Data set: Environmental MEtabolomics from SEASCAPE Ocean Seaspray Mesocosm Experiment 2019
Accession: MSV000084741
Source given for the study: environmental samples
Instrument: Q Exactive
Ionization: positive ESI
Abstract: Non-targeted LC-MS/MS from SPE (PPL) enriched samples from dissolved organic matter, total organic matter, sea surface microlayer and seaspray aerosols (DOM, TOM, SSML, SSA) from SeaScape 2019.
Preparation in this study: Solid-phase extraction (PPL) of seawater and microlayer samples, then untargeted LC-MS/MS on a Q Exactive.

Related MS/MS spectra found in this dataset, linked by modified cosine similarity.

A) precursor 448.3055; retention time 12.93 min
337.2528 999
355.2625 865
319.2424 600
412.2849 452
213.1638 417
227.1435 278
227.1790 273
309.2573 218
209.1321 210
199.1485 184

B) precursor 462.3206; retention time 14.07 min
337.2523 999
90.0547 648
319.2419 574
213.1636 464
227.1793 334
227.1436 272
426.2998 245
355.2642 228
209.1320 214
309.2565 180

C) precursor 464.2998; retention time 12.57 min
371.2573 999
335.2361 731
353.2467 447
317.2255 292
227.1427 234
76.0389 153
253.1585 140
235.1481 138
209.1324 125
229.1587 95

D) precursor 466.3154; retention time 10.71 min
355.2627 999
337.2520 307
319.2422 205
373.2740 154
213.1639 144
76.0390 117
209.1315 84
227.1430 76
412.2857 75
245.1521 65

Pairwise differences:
B = A +CH2 (14.0151)
D = A +H2O (18.0099)
D = C +H2 (2.0156)

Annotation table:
B: Fragments: 337.2523 C24H33O+, 319.2419 C24H31+, 90.0547 C3H8NO2+. Ala-CA, C27H45NO6, [M+H-H2O]+, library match (level 2). SMILES CC(NC(=O)CCC(C)C1CCC2C3C(O)CC4CC(O)CCC4(C)C3CC(O)C12C)C(=O)O
A: Fragments: 412.2849 C26H38NO3+, 355.2625 C24H35O2+, 337.2528 C24H33O+, 319.2424 C24H31+, 227.1435 C16H19O+, 213.1638 C16H21+. Composition C26H42NO5+; not identified further. Likely class: Steroids and steroid derivatives.
D: Level 3: C26H43NO6 | [M+H]+ | CC(CCC(=O)O)C1CCC2C3C(O)CC4CC(NCC(=O)O)CCC4(C)C3CC(O)C12C or isomer
C: Propagated from D (-H2): C26H41NO6 as [M+H]+. Reads as two fewer hydrogens (one more ring or double bond).
